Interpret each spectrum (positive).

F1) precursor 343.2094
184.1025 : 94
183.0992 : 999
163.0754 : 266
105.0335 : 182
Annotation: Assigned ions: 183.0992 C8H16NaO3+, 163.0754 C10H11O2+, 105.0335 C7H5O+. The ion is C16H32NaO6+. tR 1.0 min.

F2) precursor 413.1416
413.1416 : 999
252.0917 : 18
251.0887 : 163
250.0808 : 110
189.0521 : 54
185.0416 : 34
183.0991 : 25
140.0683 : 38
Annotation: Fragments: 251.0887 C11H16NaO5+, 189.0521 C9H10NaO3+, 185.0416 C6H10NaO5+. Ion C17H26NaO10+, likely [M+Na]+ of C17H26O10; structure open. tR 1.0 min.
Structure candidates for C17H26O10 [M+Na]+, most likely first: 0.48 COc1cc(CC(O)CO)cc(OC)c1OC1OC(CO)C(O)C(O)C1O; 0.52 not listed

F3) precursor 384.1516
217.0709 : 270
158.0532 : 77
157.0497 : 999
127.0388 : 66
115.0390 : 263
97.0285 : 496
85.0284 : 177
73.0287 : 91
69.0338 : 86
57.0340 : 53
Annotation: Assigned ions: 157.0497 C7H9O4+, 97.0285 C5H5O2+. Ion C14H26NO11+, likely [M+NH4]+ of C14H22O11; structure open. Likely class: Organooxygen compounds. tR 0.8 min.

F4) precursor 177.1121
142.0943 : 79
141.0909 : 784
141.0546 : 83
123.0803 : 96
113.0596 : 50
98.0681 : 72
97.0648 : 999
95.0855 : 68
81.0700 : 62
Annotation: Main product ions: 141.0909 C8H13O2+, 97.0648 C6H9O+. Ion C8H17O4+, likely [M+H]+ of C8H16O4; structure open. tR 0.7 min.
Structure candidates for C8H16O4 [M+H]+, most likely first: 0.18 CC(O)C1(O)CCC(O)OC1C (in silico); 0.04 2,3-Dihydropyrenophorolic acid, CC(O)CCC(O)CCC(=O)O; 0.78 not listed

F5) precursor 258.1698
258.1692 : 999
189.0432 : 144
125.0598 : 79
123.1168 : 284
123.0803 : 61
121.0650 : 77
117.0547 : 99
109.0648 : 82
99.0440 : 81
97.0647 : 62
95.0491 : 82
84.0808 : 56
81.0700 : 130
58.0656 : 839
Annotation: Fragment formulas: 123.1168 C9H15+, 81.0700 C6H9+, 58.0656 C3H8N+. The ion is C13H24NO4+. tR 0.9 min.
Structure candidates for C13H23NO4 [M+H]+, most likely first: 0.23 4-oxo-4-(2,2,6,6-tetramethylpiperidin-4-yl)oxybutanoic acid, CC1(C)CC(OC(=O)CCC(=O)O)CC(C)(C)N1; 0.04 COC(=O)CC(=O)OC1CC(C)(C)NC(C)(C)C1; 0.73 not listed

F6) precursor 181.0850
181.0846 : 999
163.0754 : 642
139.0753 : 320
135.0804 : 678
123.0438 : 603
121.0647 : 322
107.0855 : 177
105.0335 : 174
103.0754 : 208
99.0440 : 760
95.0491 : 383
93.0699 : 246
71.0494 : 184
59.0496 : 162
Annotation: Main product ions: 163.0754 C10H11O2+, 135.0804 C9H11O+, 99.0440 C5H7O2+. The ion is C10H13O3+. tR 0.8 min.

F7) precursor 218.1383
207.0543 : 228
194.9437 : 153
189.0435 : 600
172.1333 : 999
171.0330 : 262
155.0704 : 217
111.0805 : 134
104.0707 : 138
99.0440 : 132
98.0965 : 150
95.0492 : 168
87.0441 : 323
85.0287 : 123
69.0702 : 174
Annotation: Fragment formulas: 172.1333 C9H18NO2+, 87.0441 C4H7O2+. The ion is C10H20NO4+. tR 0.9 min.

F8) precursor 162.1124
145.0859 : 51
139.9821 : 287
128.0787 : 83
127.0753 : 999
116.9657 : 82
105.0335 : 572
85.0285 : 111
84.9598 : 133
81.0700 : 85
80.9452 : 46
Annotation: Fragments: 145.0859 C7H13O3+, 127.0753 C7H11O2+, 85.0285 C4H5O2+, 81.0700 C6H9+. Ion C7H16NO3+, likely [M+NH4]+ of C7H12O3; structure open. tR 0.7 min.

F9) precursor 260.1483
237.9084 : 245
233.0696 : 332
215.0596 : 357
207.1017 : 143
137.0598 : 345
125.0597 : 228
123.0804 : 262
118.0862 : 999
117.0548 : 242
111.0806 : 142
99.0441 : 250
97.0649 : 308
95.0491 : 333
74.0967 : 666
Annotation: Fragment formulas: 137.0598 C8H9O2+, 125.0597 C7H9O2+, 117.0548 C5H9O3+, 99.0441 C5H7O2+, 97.0649 C6H9O+, 95.0491 C6H7O+. The ion is C12H22NO5+. tR 0.9 min.

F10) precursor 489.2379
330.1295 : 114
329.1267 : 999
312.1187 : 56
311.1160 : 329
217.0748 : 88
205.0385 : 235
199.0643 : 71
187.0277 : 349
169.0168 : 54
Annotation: Unknown. tR 1.0 min.

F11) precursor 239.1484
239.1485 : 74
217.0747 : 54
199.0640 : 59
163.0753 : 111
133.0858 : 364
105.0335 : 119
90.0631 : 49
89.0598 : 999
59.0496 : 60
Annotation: Fragments: 133.0858 C6H13O3+, 105.0335 C7H5O+, 89.0598 C4H9O2+, 59.0496 C3H7O+. The ion is C10H23O6+. Likely class: Organooxygen compounds. May be an in-source fragment. tR 1.0 min.

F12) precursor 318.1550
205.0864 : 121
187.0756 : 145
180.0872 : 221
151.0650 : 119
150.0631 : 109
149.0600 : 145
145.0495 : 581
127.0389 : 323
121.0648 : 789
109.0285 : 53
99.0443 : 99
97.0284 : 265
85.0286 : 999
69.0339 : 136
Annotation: Fragments: 145.0495 C6H9O4+, 121.0648 C8H9O+, 85.0286 C4H5O2+. The ion is C14H24NO7+. Likely class: Organooxygen compounds. tR 0.7 min.

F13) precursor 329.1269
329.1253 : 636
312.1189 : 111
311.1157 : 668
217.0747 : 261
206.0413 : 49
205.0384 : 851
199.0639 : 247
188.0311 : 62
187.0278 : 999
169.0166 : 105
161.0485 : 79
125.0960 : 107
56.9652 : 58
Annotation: No confident match or formula. tR 1.0 min.

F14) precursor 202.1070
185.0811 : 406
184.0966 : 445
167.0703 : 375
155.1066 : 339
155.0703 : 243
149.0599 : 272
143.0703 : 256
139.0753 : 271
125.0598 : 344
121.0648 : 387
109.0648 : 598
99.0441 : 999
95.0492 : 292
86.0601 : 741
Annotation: Fragment formulas: 185.0811 C9H13O4+, 184.0966 C9H14NO3+, 121.0648 C8H9O+, 109.0648 C7H9O+, 99.0441 C5H7O2+, 86.0601 C4H8NO+. The ion is C9H16NO4+. May be an in-source fragment. tR 0.8 min.

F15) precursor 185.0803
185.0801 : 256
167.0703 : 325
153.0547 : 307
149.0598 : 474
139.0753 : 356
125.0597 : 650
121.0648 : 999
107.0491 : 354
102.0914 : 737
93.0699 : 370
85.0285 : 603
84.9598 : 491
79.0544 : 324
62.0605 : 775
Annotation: Fragments: 125.0597 C7H9O2+, 121.0648 C8H9O+, 85.0285 C4H5O2+. The ion is C9H13O4+. tR 0.7 min.

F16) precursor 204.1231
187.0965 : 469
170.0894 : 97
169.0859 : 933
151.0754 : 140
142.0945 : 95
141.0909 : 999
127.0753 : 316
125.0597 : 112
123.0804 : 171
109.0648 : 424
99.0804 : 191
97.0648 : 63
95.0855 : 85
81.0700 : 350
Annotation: Assigned ions: 187.0965 C9H15O4+, 169.0859 C9H13O3+, 141.0909 C8H13O2+, 109.0648 C7H9O+. Ion C9H18NO4+, likely [M+NH4]+ of C9H14O4; structure open. tR 0.9 min.

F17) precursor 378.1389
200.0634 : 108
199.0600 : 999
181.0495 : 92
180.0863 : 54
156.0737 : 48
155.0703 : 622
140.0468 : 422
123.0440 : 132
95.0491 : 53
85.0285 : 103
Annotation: Main product ions: 199.0600 C9H11O5+, 155.0703 C8H11O3+. [M+NH4]+ of C15H20O10: Glucosyringic acid, COc1cc(C(=O)O)cc(OC)c1OC1OC(CO)C(O)C(O)C1O, or an isomer much like it. Likely class: Tannins. tR 1.1 min.
Structure candidates for C15H20O10 [M+NH4]+, most likely first: 0.40 Glucosyringic acid, COc1cc(C(=O)O)cc(OC)c1OC1OC(CO)C(O)C(O)C1O; 0.12 Benzoic acid + 1O, 2MeO, O-Hex, COc1cc(C(=O)OC2OC(CO)C(O)C(O)C2O)cc(OC)c1O; 0.48 not listed

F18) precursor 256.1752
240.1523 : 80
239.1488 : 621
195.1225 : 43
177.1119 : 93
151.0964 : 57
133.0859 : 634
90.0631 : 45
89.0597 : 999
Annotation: Peaks explained: 239.1488 C10H23O6+, 195.1225 C8H19O5+, 177.1119 C8H17O4+, 151.0964 C6H15O4+, 133.0859 C6H13O3+, 89.0597 C4H9O2+. pentaethylene glycol, OCCOCCOCCOCCOCCO; C10H22O6, [M+NH4]+. No standard was run. Likely class: Organooxygen compounds. tR 1.1 min.
Structure candidates for C10H22O6 [M+NH4]+, most likely first: 0.91 pentaethylene glycol, OCCOCCOCCOCCOCCO; 0.09 not listed

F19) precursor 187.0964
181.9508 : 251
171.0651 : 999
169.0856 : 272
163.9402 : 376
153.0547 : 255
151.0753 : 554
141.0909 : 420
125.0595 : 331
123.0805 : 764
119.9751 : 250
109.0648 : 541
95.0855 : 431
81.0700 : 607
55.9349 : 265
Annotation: Peaks explained: 171.0651 C8H11O4+, 81.0700 C6H9+. The ion is C9H15O4+. May be an in-source fragment. tR 1.1 min.

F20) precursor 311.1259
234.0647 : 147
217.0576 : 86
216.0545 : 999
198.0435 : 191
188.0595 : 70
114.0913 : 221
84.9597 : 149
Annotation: No confident match or formula. tR 1.1 min.

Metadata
Sample origin: Homo sapiens
MS platform: Q Exactive
Time: day 6
Extract: ethanol-water (9:1)
Method: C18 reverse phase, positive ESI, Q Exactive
Material: arm skin swab
MassIVE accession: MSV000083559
